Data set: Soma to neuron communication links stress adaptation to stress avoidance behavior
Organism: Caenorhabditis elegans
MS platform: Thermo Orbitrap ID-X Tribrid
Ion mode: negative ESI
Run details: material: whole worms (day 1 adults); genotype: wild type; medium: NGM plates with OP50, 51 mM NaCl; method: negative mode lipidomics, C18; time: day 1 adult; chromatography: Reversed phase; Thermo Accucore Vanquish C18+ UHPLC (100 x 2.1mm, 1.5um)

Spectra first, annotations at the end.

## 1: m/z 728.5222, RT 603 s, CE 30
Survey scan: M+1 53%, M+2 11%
strong (>30%): 241.2172 [C15H29O2-] 253.2173 [C16H29O2-] 267.2329 [C17H31O2-] 279.2329 [C18H31O2-] 281.2486 [C18H33O2-]
medium (5-30%): 168.0429 [C4H11NO4P-] 224.0698 [C7H15NO5P-] 239.2015 [C15H27O2-] 280.2376 466.2962 728.5223 [C40H75NO8P- precursor]
weak (<5%): 78.9593 241.2454 242.2212 254.2225 267.2658 268.2376 281.2857 665.9260
## 2: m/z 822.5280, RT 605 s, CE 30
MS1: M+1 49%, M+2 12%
strong (>30%): 283.2643 [C18H35O2-] 301.2173 [C20H29O2-]
medium (5-30%): 257.2274 [C19H29-] 538.3228 822.5294 [C45H77NO10P- precursor]
weak (<5%): 165.9912 198.0167 [C4H9NO6P-] 203.1803 [C15H23-] 254.0434 [C7H13NO7P-] 284.2675 302.2195 520.3036 [C25H47NO8P-] 790.4960
## 3: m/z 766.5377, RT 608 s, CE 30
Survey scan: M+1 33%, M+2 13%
strong (>30%): 277.2171 [C18H29O2-] 279.2326 [C18H31O2-] 281.2484 [C18H33O2-]
medium (5-30%): 168.0428 [C4H11NO4P-] 766.5346 [C43H77NO8P- precursor]
weak (<5%): 224.0699 [C7H15NO5P-] 277.1771 278.2212 282.2512 305.2498 506.3259 [C25H49NO7P-]
## 4: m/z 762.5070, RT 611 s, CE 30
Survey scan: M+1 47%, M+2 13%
strong (>30%): 281.2485 [C18H33O2-] 301.2172 [C20H29O2-]
medium (5-30%): 140.0116 [C2H7NO4P-] 196.0379 [C5H11NO5P-] 257.2273 [C19H29-] 478.2938 [C23H45NO7P-] 762.5071 [C43H73NO8P- precursor]
weak (<5%): 203.1802 [C15H23-] 282.2526 302.2207 460.2833
## 5: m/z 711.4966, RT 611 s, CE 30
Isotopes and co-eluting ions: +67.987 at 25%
strong (>30%): 279.2328 [C18H31O2-] 281.2487 [C18H33O2-]
medium (5-30%): 227.2021 [C14H27O2-] 251.2028 265.2179 [C17H29O2-] 267.2329 [C17H31O2-] 280.2372 305.2484 [C20H33O2-] 711.4969 [C40H72O8P- precursor]
weak (<5%): 110.9856 [CH4O4P-] 167.0120 199.0637 279.1931 282.2561 285.2361 305.2836 432.7533 449.2651
## 6: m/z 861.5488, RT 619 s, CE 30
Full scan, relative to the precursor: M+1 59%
strong (>30%): 281.2486 [C18H33O2-] 861.5480 [C45H82O13P- precursor]
medium (5-30%): 152.9954 [C3H6O5P-] 241.0116 [C6H10O8P-] 417.2388 579.2921
weak (<5%): 114.0679 199.1599 222.9998 500.3260 690.5278
## 7: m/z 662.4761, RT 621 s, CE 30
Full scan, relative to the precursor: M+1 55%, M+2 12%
strong (>30%): 241.2172 [C15H29O2-]
medium (5-30%): 662.4731 [C35H69NO8P- precursor]
weak (<5%): 242.2213 438.2628
## 8: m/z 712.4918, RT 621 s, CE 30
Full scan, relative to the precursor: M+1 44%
strong (>30%): 255.2328 [C16H31O2-] 277.2173 [C18H29O2-]
medium (5-30%): 278.2204 452.2806 712.4901 [C39H71NO8P- precursor]
weak (<5%): 140.0116 196.0384 255.2651 256.2356
## 9: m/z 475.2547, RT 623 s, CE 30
strong (>30%): 59.0139 [C2H3O2-] 87.0087 [C3H3O3-] 97.0660 [C6H9O-]
medium (5-30%): 57.0347 [C3H5O-] 72.0991 190.2250 328.2199 341.9821
## 10: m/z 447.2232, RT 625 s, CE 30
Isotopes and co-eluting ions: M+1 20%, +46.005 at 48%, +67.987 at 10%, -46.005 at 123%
strong (>30%): 59.0140 [C2H3O2-] 61.9715 99.0450 [C5H7O2-] 103.9542 145.0509 [C6H9O4-] 228.2639
## 11: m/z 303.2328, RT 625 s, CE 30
strong (>30%): 59.0139 [C2H3O2-] 87.0088
medium (5-30%): 214.9715 303.2332 [C20H31O2- precursor]
## 12: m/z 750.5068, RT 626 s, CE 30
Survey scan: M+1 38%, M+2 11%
strong (>30%): 267.2328 [C17H31O2-] 303.2329 [C20H31O2-]
medium (5-30%): 304.2362 464.2779 [C22H43NO7P-] 750.5084 [C42H73NO8P- precursor]
weak (<5%): 140.0116 [C2H7NO4P-] 196.0378 268.2365 275.2016 295.2643
## 13: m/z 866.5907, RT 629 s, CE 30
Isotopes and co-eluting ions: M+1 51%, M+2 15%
strong (>30%): 281.2486 [C18H33O2-] 303.2330 [C20H31O2-]
medium (5-30%): 304.2362 506.3249 [C25H49NO7P-] 792.5549 [C45H79NO8P- (loss of C3H6O2)]
weak (<5%): 168.0430 224.0693 282.2519 793.5586
## 14: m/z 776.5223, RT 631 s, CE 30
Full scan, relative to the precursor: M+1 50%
strong (>30%): 301.2171 [C20H29O2-] 776.5239 [C44H75NO8P- precursor]
medium (5-30%): 182.7786 241.2183 257.2281 [C19H29-] 281.2490 [C18H33O2-] 302.2198 403.2634 [C28H35O2-] 474.3048 492.3120 560.5255
## 15: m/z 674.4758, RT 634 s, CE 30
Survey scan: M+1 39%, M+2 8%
strong (>30%): 227.2016 [C14H27O2-] 267.2330 [C17H31O2-]
medium (5-30%): 268.2364 674.4769 [C36H69NO8P- precursor]
weak (<5%): 140.0117 196.0380 424.2470 [C19H39NO7P-]
## 16: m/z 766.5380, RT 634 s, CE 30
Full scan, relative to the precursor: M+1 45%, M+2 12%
strong (>30%): 277.2173 [C18H29O2-] 281.2486 [C18H33O2-]
medium (5-30%): 278.2204 766.5429 [C43H77NO8P- precursor]
weak (<5%): 168.0433 [C4H11NO4P-] 224.0695 277.1761 303.2321 506.3268
## 17: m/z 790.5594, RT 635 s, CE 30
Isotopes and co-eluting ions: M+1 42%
strong (>30%): 241.2172 [C15H29O2-] 267.2328 [C17H31O2-] 281.2485 [C18H33O2-] 716.5233 [C39H75NO8P- (loss of C3H6O2)]
medium (5-30%): 168.0429 [C4H11NO4P-] 227.2015 [C14H27O2-] 268.2363 717.5267
weak (<5%): 224.0690 [C7H15NO5P-] 242.2205 282.2515 301.2164 452.2780 466.2933 [C22H45NO7P-] 492.3084
## 18: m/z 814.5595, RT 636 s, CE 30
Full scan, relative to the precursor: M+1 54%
strong (>30%): 267.2330 [C17H31O2-] 279.2331 [C18H31O2-]
medium (5-30%): 279.2689 [C19H35O-] 722.5120 [C41H73NO7P- (loss of C3H8O3)] 754.5391 [C42H77NO8P- (loss of C2H4O2)]
weak (<5%): 111.8509 199.1891

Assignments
1 (728.5222): Ion C40H75NO8P-, likely [M-H]- of C40H76NO8P; structure open. Likely class: Glycerophospholipids.
2 (822.5280): Level 3: related to PE 38:5, with +C2H2O2 (+58.0055 Da). (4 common, 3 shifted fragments) Formula C45H78NO10P, [M-H]-. The scaffold is a hypothesis.
3 (766.5377): Composition C43H77NO8P-; not identified further. Likely class: Glycerophospholipids.
4 (762.5070): Level 3: PE 18:1_20:5 | C43H74NO8P | [M-H]-.
5 (711.4966): Ion C40H72O8P-, likely [M-H]- of C40H73O8P; structure open. Likely class: Glycerophospholipids.
Ranked candidates for C40H73O8P [M-H]-: 0.10 CCCCCC=CCC=CCCCCCCCC(=O)OCC(COP(=O)(O)OC)OC(=O)CCCCCCCC=CCCCCCCCC (in silico); 0.04 CCCCCC=CCC=CCCCCCCCCCC(=O)OC(COC(=O)CCCCCCCC=CCCCCCC)COP(=O)(O)OC; 0.03 CCCCCC=CCC=CCCCCCCCC(=O)OC(COC(=O)CCCCCCCC=CCCCCCCC)COP(=O)(O)OCC; 0.83 none of these
6 (861.5488): PI 18:1_18:1, C45H83O13P, [M-H]-; phosphatidylinositol by its class-specific fragments.
7 (662.4761): Lipid: PE 15:0_15:0 (C35H70NO8P, [M-H]-).
8 (712.4918): Lipid: PE 16:0_18:3 (C39H72NO8P, [M-H]-). Double-bond positions are not determined.
9 (475.2547): Composition C23H39O10-; not identified further.
10 (447.2232): Composition C21H35O10-; not identified further.
11 (303.2328): Composition C20H31O2-; not identified further. May be an in-source fragment.
12 (750.5068): PE 17:1_20:4, C42H74NO8P, [M-H]-; phosphatidylethanolamine by its class-specific fragments.
13 (866.5907): phosphatidylcholine; PC 18:1_20:4; C46H82NO8P; [M+CH3COO]-.
14 (776.5223): Ion C44H75NO8P-, likely [M-H]- of C44H76NO8P; structure open. Likely class: Glycerophospholipids.
15 (674.4758): [M-H]- of PE 14:0_17:1, C36H70NO8P (rule-based lipid annotation).
16 (766.5380): Composition C43H77NO8P-; not identified further. Likely class: Glycerophospholipids.
17 (790.5594): Fragments are those of a phosphatidylcholine. Mass fits PC 15:0_17:1, C40H78NO8P, as [M+CH3COO]-.
18 (814.5595): phosphatidylcholine; PC 17:1_18:2; C43H80NO8P; [M+HCOO]-.
